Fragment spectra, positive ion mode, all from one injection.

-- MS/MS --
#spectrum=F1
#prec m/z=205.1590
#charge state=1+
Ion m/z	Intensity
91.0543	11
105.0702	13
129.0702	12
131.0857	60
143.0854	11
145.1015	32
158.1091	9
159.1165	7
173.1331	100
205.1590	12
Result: The ion is C14H21O+. Confidence 1.00. RT = 1051 s.
Assigned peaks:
- 91.0543: C7H7+
- 105.0702: C8H9+
- 131.0857: C10H11+ (loss of C4H10O)
- 143.0854: C11H11+ (loss of C3H10O)
- 145.1015: C11H13+ (loss of C3H8O)
- 159.1165: C12H15+ (loss of C2H6O)
- 173.1331: C13H17+ (loss of CH4O)
- 205.1590: C14H21O+ precursor

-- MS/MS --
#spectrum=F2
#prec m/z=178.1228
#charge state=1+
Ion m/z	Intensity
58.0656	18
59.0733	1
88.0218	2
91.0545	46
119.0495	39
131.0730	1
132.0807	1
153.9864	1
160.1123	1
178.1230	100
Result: The ion is C11H16NO+. Confidence 1.00. RT = 1055 s.
Possible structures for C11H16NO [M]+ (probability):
- 34% (3-formylphenyl)methyl-trimethylazanium, C[N+](C)(C)Cc1cccc(C=O)c1
- 27% (2-formylphenyl)methyl-trimethylazanium, C[N+](C)(C)Cc1ccccc1C=O
- 16% trimethyl(phenacyl)azanium, C[N+](C)(C)CC(=O)c1ccccc1
- 4% (4-formylphenyl)methyl-trimethylazanium, C[N+](C)(C)Cc1ccc(C=O)cc1
- 19% other
Assigned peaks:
- 58.0656: C3H8N+
- 91.0545: C7H7+ (loss of C4H9NO)
- 119.0495: C8H7O+ (loss of C3H9N)
- 178.1230: C11H16NO+ precursor

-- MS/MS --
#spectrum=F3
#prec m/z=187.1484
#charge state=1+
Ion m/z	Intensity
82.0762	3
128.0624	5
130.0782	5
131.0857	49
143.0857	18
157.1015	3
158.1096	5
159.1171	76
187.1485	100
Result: The ion is C14H19+. Confidence 0.99. RT = 1056 s.
Assigned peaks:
- 131.0857: C10H11+ (loss of C4H8)
- 143.0857: C11H11+ (loss of C3H8)
- 157.1015: C12H13+ (loss of C2H6)
- 159.1171: C12H15+ (loss of C2H4)
- 187.1485: C14H19+ precursor

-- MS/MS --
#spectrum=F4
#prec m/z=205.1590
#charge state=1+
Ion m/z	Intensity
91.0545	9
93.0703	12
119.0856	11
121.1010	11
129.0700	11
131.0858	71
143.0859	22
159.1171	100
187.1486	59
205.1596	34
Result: The ion is C14H21O+. Confidence 1.00. RT = 1060 s.
Assigned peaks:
- 91.0545: C7H7+
- 93.0703: C7H9+
- 119.0856: C9H11+ (loss of C5H10O)
- 121.1010: C9H13+ (loss of C5H8O)
- 131.0858: C10H11+ (loss of C4H10O)
- 143.0859: C11H11+ (loss of C3H10O)
- 159.1171: C12H15+ (loss of C2H6O)
- 187.1486: C14H19+ (loss of H2O)
- 205.1596: C14H21O+ precursor

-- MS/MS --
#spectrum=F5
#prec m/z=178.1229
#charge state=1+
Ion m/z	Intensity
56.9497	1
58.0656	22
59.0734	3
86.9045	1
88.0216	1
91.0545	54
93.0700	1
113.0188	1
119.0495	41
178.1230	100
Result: The ion is C11H16NO+. Confidence 1.00. RT = 1063 s.
Possible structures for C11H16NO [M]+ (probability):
- 34% (3-formylphenyl)methyl-trimethylazanium, C[N+](C)(C)Cc1cccc(C=O)c1
- 27% (2-formylphenyl)methyl-trimethylazanium, C[N+](C)(C)Cc1ccccc1C=O
- 16% trimethyl(phenacyl)azanium, C[N+](C)(C)CC(=O)c1ccccc1
- 4% (4-formylphenyl)methyl-trimethylazanium, C[N+](C)(C)Cc1ccc(C=O)cc1
- 19% other
Assigned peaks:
- 58.0656: C3H8N+
- 91.0545: C7H7+ (loss of C4H9NO)
- 119.0495: C8H7O+ (loss of C3H9N)
- 178.1230: C11H16NO+ precursor

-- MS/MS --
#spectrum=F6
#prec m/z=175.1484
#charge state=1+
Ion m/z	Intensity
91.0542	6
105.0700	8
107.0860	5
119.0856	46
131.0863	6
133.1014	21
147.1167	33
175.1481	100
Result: The ion is C13H19+. Confidence 1.00. RT = 1069 s.
Possible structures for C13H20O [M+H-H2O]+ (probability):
- 12% 2,5,5-trimethyl-1,3,6,7-tetrahydronaphthalen-2-ol, CC1(O)CC=C2C(=CCCC2(C)C)C1
- 3% CC1=CC2=CC(O)CC(C)(C)C2CC1 (in silico)
- 85% other
Assigned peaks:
- 91.0542: C7H7+ (loss of C6H12)
- 105.0700: C8H9+ (loss of C5H10)
- 107.0860: C8H11+ (loss of C5H8)
- 119.0856: C9H11+ (loss of C4H8)
- 131.0863: C10H11+ (loss of C3H8)
- 133.1014: C10H13+ (loss of C3H6)
- 147.1167: C11H15+ (loss of C2H4)
- 175.1481: C13H19+ precursor

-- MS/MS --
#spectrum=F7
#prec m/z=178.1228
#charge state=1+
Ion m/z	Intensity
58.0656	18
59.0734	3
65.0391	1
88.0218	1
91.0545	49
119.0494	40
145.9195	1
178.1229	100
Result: The ion is C11H16NO+. Confidence 1.00. RT = 1072 s.
Possible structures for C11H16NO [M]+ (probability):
- 34% (3-formylphenyl)methyl-trimethylazanium, C[N+](C)(C)Cc1cccc(C=O)c1
- 27% (2-formylphenyl)methyl-trimethylazanium, C[N+](C)(C)Cc1ccccc1C=O
- 16% trimethyl(phenacyl)azanium, C[N+](C)(C)CC(=O)c1ccccc1
- 4% (4-formylphenyl)methyl-trimethylazanium, C[N+](C)(C)Cc1ccc(C=O)cc1
- 19% other
Assigned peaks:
- 58.0656: C3H8N+
- 91.0545: C7H7+ (loss of C4H9NO)
- 119.0494: C8H7O+ (loss of C3H9N)
- 178.1229: C11H16NO+ precursor

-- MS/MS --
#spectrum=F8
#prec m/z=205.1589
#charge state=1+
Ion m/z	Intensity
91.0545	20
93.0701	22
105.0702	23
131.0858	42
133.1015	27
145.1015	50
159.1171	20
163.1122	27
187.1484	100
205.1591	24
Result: The ion is C14H21O+. Confidence 1.00. RT = 1074 s.
Possible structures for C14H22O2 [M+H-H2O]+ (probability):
- 6% 1-[3-(2-hydroxy-2-methylpropyl)phenyl]-2-methylpropan-2-ol, CC(C)(O)Cc1cccc(CC(C)(C)O)c1
- 4% 1-[4-(2-hydroxy-2-methylpropyl)phenyl]-2-methylpropan-2-ol, CC(C)(O)Cc1ccc(CC(C)(C)O)cc1
- 3% 1-[4-(1-hydroxy-2-methylpropyl)phenyl]-2-methylpropan-1-ol, CC(C)C(O)c1ccc(C(O)C(C)C)cc1
- 87% other
Assigned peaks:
- 91.0545: C7H7+
- 93.0701: C7H9+
- 105.0702: C8H9+
- 131.0858: C10H11+ (loss of C4H10O)
- 133.1015: C10H13+ (loss of C4H8O)
- 145.1015: C11H13+ (loss of C3H8O)
- 159.1171: C12H15+ (loss of C2H6O)
- 163.1122: C11H15O+ (loss of C3H6)
- 187.1484: C14H19+ (loss of H2O)
- 205.1591: C14H21O+ precursor

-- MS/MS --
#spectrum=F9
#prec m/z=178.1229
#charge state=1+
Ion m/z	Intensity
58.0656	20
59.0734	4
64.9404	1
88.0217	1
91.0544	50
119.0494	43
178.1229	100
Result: The ion is C11H16NO+. Confidence 1.00. RT = 1080 s.
Possible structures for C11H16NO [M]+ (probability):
- 34% (3-formylphenyl)methyl-trimethylazanium, C[N+](C)(C)Cc1cccc(C=O)c1
- 27% (2-formylphenyl)methyl-trimethylazanium, C[N+](C)(C)Cc1ccccc1C=O
- 16% trimethyl(phenacyl)azanium, C[N+](C)(C)CC(=O)c1ccccc1
- 4% (4-formylphenyl)methyl-trimethylazanium, C[N+](C)(C)Cc1ccc(C=O)cc1
- 19% other
Assigned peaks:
- 58.0656: C3H8N+
- 91.0544: C7H7+ (loss of C4H9NO)
- 119.0494: C8H7O+ (loss of C3H9N)
- 178.1229: C11H16NO+ precursor

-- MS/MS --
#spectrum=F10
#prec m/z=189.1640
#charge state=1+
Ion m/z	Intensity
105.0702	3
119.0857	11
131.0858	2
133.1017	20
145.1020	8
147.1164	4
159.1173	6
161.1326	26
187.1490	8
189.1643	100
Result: The ion is C14H21+. Confidence 1.00. RT = 1081 s.
Assigned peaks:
- 105.0702: C8H9+ (loss of C6H12)
- 119.0857: C9H11+ (loss of C5H10)
- 131.0858: C10H11+ (loss of C4H10)
- 133.1017: C10H13+ (loss of C4H8)
- 145.1020: C11H13+ (loss of C3H8)
- 147.1164: C11H15+ (loss of C3H6)
- 159.1173: C12H15+ (loss of C2H6)
- 161.1326: C12H17+ (loss of C2H4)
- 189.1643: C14H21+ precursor

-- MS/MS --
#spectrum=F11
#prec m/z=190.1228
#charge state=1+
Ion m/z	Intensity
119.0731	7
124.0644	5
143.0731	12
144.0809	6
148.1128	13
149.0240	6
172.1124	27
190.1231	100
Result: The ion is C12H16NO+. Confidence 0.99. RT = 1081 s.
Assigned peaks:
- 119.0731: C8H9N+•
- 143.0731: C10H9N+•
- 144.0809: C10H10N+ (loss of C2H6O)
- 148.1128: C10H14N+ (loss of C2H2O)
- 172.1124: C12H14N+ (loss of H2O)
- 190.1231: C12H16NO+ precursor

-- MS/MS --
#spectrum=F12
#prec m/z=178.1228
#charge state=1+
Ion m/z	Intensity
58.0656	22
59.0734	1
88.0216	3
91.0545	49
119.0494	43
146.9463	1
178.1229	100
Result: The ion is C11H16NO+. Likely class: Benzene and substituted derivatives. Confidence 1.00. RT = 1088 s.
Possible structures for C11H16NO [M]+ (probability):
- 34% (3-formylphenyl)methyl-trimethylazanium, C[N+](C)(C)Cc1cccc(C=O)c1
- 27% (2-formylphenyl)methyl-trimethylazanium, C[N+](C)(C)Cc1ccccc1C=O
- 16% trimethyl(phenacyl)azanium, C[N+](C)(C)CC(=O)c1ccccc1
- 4% (4-formylphenyl)methyl-trimethylazanium, C[N+](C)(C)Cc1ccc(C=O)cc1
- 19% other
Assigned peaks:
- 58.0656: C3H8N+
- 91.0545: C7H7+ (loss of C4H9NO)
- 119.0494: C8H7O+ (loss of C3H9N)
- 178.1229: C11H16NO+ precursor

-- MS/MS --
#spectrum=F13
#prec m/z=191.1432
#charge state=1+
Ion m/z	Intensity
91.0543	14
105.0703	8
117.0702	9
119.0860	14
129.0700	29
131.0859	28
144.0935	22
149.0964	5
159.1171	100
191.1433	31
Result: The ion is C13H19O+. Likely class: Benzene and substituted derivatives. Confidence 1.00. RT = 1096 s.
Assigned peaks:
- 91.0543: C7H7+
- 105.0703: C8H9+ (loss of C5H10O)
- 117.0702: C9H9+ (loss of C4H10O)
- 119.0860: C9H11+ (loss of C4H8O)
- 129.0700: C10H9+ (loss of C3H10O)
- 131.0859: C10H11+ (loss of C3H8O)
- 144.0935: C11H12+•
- 149.0964: C10H13O+ (loss of C3H6)
- 159.1171: C12H15+ (loss of CH4O)
- 191.1433: C13H19O+ precursor

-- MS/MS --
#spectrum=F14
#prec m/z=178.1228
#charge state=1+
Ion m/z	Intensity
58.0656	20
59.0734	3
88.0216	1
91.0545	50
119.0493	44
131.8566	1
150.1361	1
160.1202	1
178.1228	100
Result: The ion is C11H16NO+. Confidence 1.00. RT = 1097 s.
Possible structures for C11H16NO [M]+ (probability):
- 34% (3-formylphenyl)methyl-trimethylazanium, C[N+](C)(C)Cc1cccc(C=O)c1
- 27% (2-formylphenyl)methyl-trimethylazanium, C[N+](C)(C)Cc1ccccc1C=O
- 16% trimethyl(phenacyl)azanium, C[N+](C)(C)CC(=O)c1ccccc1
- 4% (4-formylphenyl)methyl-trimethylazanium, C[N+](C)(C)Cc1ccc(C=O)cc1
- 19% other
Assigned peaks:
- 58.0656: C3H8N+
- 91.0545: C7H7+ (loss of C4H9NO)
- 119.0493: C8H7O+ (loss of C3H9N)
- 178.1228: C11H16NO+ precursor

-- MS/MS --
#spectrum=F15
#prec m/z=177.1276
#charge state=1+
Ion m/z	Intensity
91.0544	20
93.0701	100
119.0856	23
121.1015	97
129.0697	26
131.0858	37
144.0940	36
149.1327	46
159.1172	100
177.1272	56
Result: The ion is C12H17O+. Confidence 1.00. RT = 1101 s.
Assigned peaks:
- 91.0544: C7H7+ (loss of C5H10O)
- 93.0701: C7H9+ (loss of C5H8O)
- 119.0856: C9H11+ (loss of C3H6O)
- 121.1015: C9H13+ (loss of C3H4O)
- 129.0697: C10H9+ (loss of C2H8O)
- 131.0858: C10H11+ (loss of C2H6O)
- 144.0940: C11H12+•
- 149.1327: C11H17+ (loss of CO)
- 159.1172: C12H15+ (loss of H2O)
- 177.1272: C12H17O+ precursor

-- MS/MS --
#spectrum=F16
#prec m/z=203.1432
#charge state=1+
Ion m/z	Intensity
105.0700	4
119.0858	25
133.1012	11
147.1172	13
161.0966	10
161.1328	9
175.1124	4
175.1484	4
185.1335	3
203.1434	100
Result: The ion is C14H19O+. Confidence 1.00. RT = 1103 s.
Assigned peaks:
- 105.0700: C8H9+ (loss of C6H10O)
- 119.0858: C9H11+ (loss of C5H8O)
- 133.1012: C10H13+ (loss of C4H6O)
- 147.1172: C11H15+ (loss of C3H4O)
- 161.0966: C11H13O+ (loss of C3H6)
- 161.1328: C12H17+ (loss of C2H2O)
- 175.1124: C12H15O+ (loss of C2H4)
- 175.1484: C13H19+ (loss of CO)
- 185.1335: C14H17+ (loss of H2O)
- 203.1434: C14H19O+ precursor

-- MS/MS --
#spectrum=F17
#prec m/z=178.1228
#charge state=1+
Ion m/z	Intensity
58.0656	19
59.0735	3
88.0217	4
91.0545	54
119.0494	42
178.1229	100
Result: The ion is C11H16NO+. Confidence 1.00. RT = 1105 s.
Possible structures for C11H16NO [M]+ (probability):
- 34% (3-formylphenyl)methyl-trimethylazanium, C[N+](C)(C)Cc1cccc(C=O)c1
- 27% (2-formylphenyl)methyl-trimethylazanium, C[N+](C)(C)Cc1ccccc1C=O
- 16% trimethyl(phenacyl)azanium, C[N+](C)(C)CC(=O)c1ccccc1
- 4% (4-formylphenyl)methyl-trimethylazanium, C[N+](C)(C)Cc1ccc(C=O)cc1
- 19% other
Assigned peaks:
- 58.0656: C3H8N+
- 91.0545: C7H7+ (loss of C4H9NO)
- 119.0494: C8H7O+ (loss of C3H9N)
- 178.1229: C11H16NO+ precursor

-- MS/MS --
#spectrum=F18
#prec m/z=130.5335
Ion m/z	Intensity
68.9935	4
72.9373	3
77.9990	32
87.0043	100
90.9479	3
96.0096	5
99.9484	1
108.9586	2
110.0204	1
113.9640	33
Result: Not annotated. RT = 1105 s

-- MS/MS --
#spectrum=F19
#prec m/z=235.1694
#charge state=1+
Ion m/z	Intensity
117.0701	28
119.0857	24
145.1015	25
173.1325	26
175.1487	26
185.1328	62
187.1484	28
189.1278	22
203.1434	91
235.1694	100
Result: The ion is C15H23O2+. Confidence 1.00. RT = 1107 s.
Assigned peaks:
- 117.0701: C9H9+
- 119.0857: C9H11+
- 145.1015: C11H13+ (loss of C4H10O2)
- 173.1325: C13H17+ (loss of C2H6O2)
- 175.1487: C13H19+ (loss of C2H4O2)
- 185.1328: C14H17+ (loss of CH6O2)
- 187.1484: C14H19+ (loss of CH4O2)
- 189.1278: C13H17O+ (loss of C2H6O)
- 203.1434: C14H19O+ (loss of CH4O)
- 235.1694: C15H23O2+ precursor

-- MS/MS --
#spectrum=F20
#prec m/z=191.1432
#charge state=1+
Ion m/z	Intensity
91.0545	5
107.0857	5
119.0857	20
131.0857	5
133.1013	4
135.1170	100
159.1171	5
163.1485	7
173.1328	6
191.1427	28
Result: The ion is C13H19O+. Confidence 1.00. RT = 1112 s.
Assigned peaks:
- 91.0545: C7H7+
- 107.0857: C8H11+ (loss of C5H8O)
- 119.0857: C9H11+ (loss of C4H8O)
- 131.0857: C10H11+ (loss of C3H8O)
- 133.1013: C10H13+ (loss of C3H6O)
- 135.1170: C10H15+ (loss of C3H4O)
- 159.1171: C12H15+ (loss of CH4O)
- 163.1485: C12H19+ (loss of CO)
- 173.1328: C13H17+ (loss of H2O)
- 191.1427: C13H19O+ precursor

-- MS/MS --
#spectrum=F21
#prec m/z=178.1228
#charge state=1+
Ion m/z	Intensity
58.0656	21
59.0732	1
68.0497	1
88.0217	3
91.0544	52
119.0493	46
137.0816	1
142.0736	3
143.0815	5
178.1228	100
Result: The ion is C11H16NO+. Confidence 1.00. RT = 1113 s.
Possible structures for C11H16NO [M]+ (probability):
- 34% (3-formylphenyl)methyl-trimethylazanium, C[N+](C)(C)Cc1cccc(C=O)c1
- 27% (2-formylphenyl)methyl-trimethylazanium, C[N+](C)(C)Cc1ccccc1C=O
- 16% trimethyl(phenacyl)azanium, C[N+](C)(C)CC(=O)c1ccccc1
- 4% (4-formylphenyl)methyl-trimethylazanium, C[N+](C)(C)Cc1ccc(C=O)cc1
- 19% other
Assigned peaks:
- 58.0656: C3H8N+
- 91.0544: C7H7+ (loss of C4H9NO)
- 119.0493: C8H7O+ (loss of C3H9N)
- 178.1228: C11H16NO+ precursor

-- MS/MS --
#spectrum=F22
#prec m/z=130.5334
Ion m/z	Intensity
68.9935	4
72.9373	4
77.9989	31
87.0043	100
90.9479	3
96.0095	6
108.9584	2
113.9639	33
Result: Not annotated. RT = 1116 s

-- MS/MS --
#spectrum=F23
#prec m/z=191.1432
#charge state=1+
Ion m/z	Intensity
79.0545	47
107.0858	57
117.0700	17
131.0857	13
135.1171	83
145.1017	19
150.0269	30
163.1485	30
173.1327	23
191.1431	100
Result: The ion is C13H19O+. Confidence 1.00. RT = 1120 s.
Assigned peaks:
- 79.0545: C6H7+
- 107.0858: C8H11+ (loss of C5H8O)
- 117.0700: C9H9+ (loss of C4H10O)
- 131.0857: C10H11+ (loss of C3H8O)
- 135.1171: C10H15+ (loss of C3H4O)
- 145.1017: C11H13+ (loss of C2H6O)
- 163.1485: C12H19+ (loss of CO)
- 173.1327: C13H17+ (loss of H2O)
- 191.1431: C13H19O+ precursor

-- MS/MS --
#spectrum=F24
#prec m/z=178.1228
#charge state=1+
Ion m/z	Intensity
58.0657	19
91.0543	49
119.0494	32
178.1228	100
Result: Ion C11H16NO+, likely [M+H]+ of C11H15NO; structure open. Confidence 0.96. RT = 1122 s.
Assigned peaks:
- 58.0657: C3H8N+
- 91.0543: C7H7+ (loss of C4H9NO)
- 119.0494: C8H7O+ (loss of C3H9N)
- 178.1228: C11H16NO+ precursor

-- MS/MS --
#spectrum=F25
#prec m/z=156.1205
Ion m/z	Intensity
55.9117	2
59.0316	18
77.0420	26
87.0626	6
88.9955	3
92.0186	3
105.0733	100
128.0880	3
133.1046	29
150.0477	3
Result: No confident match or formula. RT = 1124 s

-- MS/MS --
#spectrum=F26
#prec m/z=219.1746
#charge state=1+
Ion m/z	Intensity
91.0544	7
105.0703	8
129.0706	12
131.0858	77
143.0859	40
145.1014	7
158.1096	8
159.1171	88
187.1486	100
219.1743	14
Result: The ion is C15H23O+. Confidence 1.00. RT = 1128 s.
Assigned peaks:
- 91.0544: C7H7+
- 105.0703: C8H9+
- 131.0858: C10H11+ (loss of C5H12O)
- 145.1014: C11H13+ (loss of C4H10O)
- 159.1171: C12H15+ (loss of C3H8O)
- 187.1486: C14H19+ (loss of CH4O)
- 219.1743: C15H23O+ precursor

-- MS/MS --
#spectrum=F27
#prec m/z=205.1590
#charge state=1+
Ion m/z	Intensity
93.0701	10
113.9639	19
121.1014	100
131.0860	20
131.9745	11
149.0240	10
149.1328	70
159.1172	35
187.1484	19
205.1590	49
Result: The ion is C14H21O+. Confidence 1.00. RT = 1128 s.
Assigned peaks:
- 93.0701: C7H9+
- 121.1014: C9H13+ (loss of C5H8O)
- 131.0860: C10H11+ (loss of C4H10O)
- 149.1328: C11H17+ (loss of C3H4O)
- 159.1172: C12H15+ (loss of C2H6O)
- 187.1484: C14H19+ (loss of H2O)
- 205.1590: C14H21O+ precursor

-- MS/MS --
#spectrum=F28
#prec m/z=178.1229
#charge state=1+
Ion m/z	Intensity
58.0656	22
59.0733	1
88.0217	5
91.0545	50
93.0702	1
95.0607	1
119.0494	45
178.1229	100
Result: The ion is C11H16NO+. Confidence 1.00. RT = 1130 s.
Possible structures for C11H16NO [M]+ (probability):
- 34% (3-formylphenyl)methyl-trimethylazanium, C[N+](C)(C)Cc1cccc(C=O)c1
- 27% (2-formylphenyl)methyl-trimethylazanium, C[N+](C)(C)Cc1ccccc1C=O
- 16% trimethyl(phenacyl)azanium, C[N+](C)(C)CC(=O)c1ccccc1
- 4% (4-formylphenyl)methyl-trimethylazanium, C[N+](C)(C)Cc1ccc(C=O)cc1
- 19% other
Assigned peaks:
- 58.0656: C3H8N+
- 91.0545: C7H7+ (loss of C4H9NO)
- 119.0494: C8H7O+ (loss of C3H9N)
- 178.1229: C11H16NO+ precursor

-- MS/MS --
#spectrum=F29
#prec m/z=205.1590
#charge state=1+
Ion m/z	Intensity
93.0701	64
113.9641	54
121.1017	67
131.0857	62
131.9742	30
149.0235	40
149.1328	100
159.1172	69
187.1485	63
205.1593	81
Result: The ion is C14H21O+. Confidence 1.00. RT = 1137 s.
Assigned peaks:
- 93.0701: C7H9+
- 121.1017: C9H13+ (loss of C5H8O)
- 131.0857: C10H11+ (loss of C4H10O)
- 149.1328: C11H17+ (loss of C3H4O)
- 159.1172: C12H15+ (loss of C2H6O)
- 187.1485: C14H19+ (loss of H2O)
- 205.1593: C14H21O+ precursor

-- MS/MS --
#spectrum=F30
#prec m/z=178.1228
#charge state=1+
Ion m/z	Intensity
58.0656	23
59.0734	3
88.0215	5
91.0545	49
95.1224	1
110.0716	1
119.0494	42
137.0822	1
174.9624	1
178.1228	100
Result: The ion is C11H16NO+. Confidence 1.00. RT = 1139 s.
Possible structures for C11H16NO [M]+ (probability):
- 45% trimethyl(phenacyl)azanium, C[N+](C)(C)CC(=O)c1ccccc1
- 7% (4-formylphenyl)methyl-trimethylazanium, C[N+](C)(C)Cc1ccc(C=O)cc1
- 4% trimethyl-(2-oxo-1-phenylethyl)azanium, C[N+](C)(C)C(C=O)c1ccccc1
- 44% other
Assigned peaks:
- 58.0656: C3H8N+
- 91.0545: C7H7+ (loss of C4H9NO)
- 119.0494: C8H7O+ (loss of C3H9N)
- 178.1228: C11H16NO+ precursor

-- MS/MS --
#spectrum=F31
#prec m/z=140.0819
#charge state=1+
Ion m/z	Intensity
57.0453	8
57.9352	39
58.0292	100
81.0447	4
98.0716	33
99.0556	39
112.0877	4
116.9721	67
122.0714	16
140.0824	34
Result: The ion is C6H10N3O+. Confidence 1.00. RT = 1145 s.
Assigned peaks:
- 57.0453: C2H5N2+ (loss of C4H5NO)
- 58.0292: C2H4NO+ (loss of C4H6N2)
- 98.0716: C4H8N3+ (loss of C2H2O)
- 99.0556: C4H7N2O+ (loss of C2H3N)
- 122.0714: C6H8N3+ (loss of H2O)
- 140.0824: C6H10N3O+ precursor

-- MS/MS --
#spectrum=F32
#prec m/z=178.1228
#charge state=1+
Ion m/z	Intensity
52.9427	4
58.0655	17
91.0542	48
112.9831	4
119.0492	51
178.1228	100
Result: Ion C11H16NO+, likely [M+H]+ of C11H15NO; structure open. Confidence 0.93. RT = 1148 s.
Possible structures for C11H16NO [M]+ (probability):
- 14% trimethyl(phenacyl)azanium, C[N+](C)(C)CC(=O)c1ccccc1
- 86% other
Assigned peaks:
- 58.0655: C3H8N+
- 91.0542: C7H7+ (loss of C4H9NO)
- 119.0492: C8H7O+ (loss of C3H9N)
- 178.1228: C11H16NO+ precursor

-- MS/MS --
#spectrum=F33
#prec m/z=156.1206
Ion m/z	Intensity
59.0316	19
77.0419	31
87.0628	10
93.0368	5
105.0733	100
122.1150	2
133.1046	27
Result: Not annotated. RT = 1149 s

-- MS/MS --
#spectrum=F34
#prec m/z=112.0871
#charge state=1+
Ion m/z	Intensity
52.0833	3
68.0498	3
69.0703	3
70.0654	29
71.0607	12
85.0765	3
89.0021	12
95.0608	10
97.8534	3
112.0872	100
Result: The ion is C5H10N3+. Confidence 1.00. RT = 1151 s.
Assigned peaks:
- 68.0498: C4H6N+ (loss of CH4N2)
- 70.0654: C4H8N+ (loss of CH2N2)
- 71.0607: C3H7N2+ (loss of C2H3N)
- 85.0765: C4H9N2+ (loss of HCN)
- 95.0608: C5H7N2+ (loss of NH3)
- 112.0872: C5H10N3+ precursor

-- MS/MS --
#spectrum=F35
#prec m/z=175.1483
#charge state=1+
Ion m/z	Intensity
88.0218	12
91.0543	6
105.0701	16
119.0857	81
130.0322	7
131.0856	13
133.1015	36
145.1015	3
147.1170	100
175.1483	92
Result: The ion is C13H19+. Confidence 1.00. RT = 1153 s.
Assigned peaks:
- 91.0543: C7H7+ (loss of C6H12)
- 105.0701: C8H9+ (loss of C5H10)
- 119.0857: C9H11+ (loss of C4H8)
- 131.0856: C10H11+ (loss of C3H8)
- 133.1015: C10H13+ (loss of C3H6)
- 147.1170: C11H15+ (loss of C2H4)
- 175.1483: C13H19+ precursor

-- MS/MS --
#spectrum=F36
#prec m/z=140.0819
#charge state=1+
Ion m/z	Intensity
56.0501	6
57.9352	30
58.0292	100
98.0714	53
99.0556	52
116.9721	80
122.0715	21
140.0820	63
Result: The ion is C6H10N3O+. Confidence 1.00. RT = 1154 s.
Assigned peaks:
- 56.0501: C3H6N+ (loss of C3H4N2O)
- 58.0292: C2H4NO+ (loss of C4H6N2)
- 98.0714: C4H8N3+ (loss of C2H2O)
- 99.0556: C4H7N2O+ (loss of C2H3N)
- 122.0715: C6H8N3+ (loss of H2O)
- 140.0820: C6H10N3O+ precursor

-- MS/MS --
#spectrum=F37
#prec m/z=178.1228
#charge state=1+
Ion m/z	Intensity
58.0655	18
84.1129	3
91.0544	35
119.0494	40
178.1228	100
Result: The ion is C11H16NO+. Confidence 1.00. RT = 1157 s.
Possible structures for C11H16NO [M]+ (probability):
- 34% (3-formylphenyl)methyl-trimethylazanium, C[N+](C)(C)Cc1cccc(C=O)c1
- 27% (2-formylphenyl)methyl-trimethylazanium, C[N+](C)(C)Cc1ccccc1C=O
- 16% trimethyl(phenacyl)azanium, C[N+](C)(C)CC(=O)c1ccccc1
- 4% (4-formylphenyl)methyl-trimethylazanium, C[N+](C)(C)Cc1ccc(C=O)cc1
- 19% other
Assigned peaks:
- 58.0655: C3H8N+
- 91.0544: C7H7+ (loss of C4H9NO)
- 119.0494: C8H7O+ (loss of C3H9N)
- 178.1228: C11H16NO+ precursor

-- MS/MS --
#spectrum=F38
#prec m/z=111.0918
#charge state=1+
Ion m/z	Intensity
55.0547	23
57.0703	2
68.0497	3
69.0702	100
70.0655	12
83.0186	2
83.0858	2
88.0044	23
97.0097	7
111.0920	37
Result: Tentative composition C6H11N2+. Confidence 0.59. RT = 1160 s.
Assigned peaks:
- 55.0547: C4H7+ (loss of C2H4N2)
- 69.0702: C5H9+ (loss of CH2N2)
- 70.0655: C4H8N+ (loss of C2H3N)
- 111.0920: C6H11N2+ precursor

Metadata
Organism or sample type: Camellia sinensis
MS platform: Thermo Q-Exactive Focus
Material: dark tea leaves
Title: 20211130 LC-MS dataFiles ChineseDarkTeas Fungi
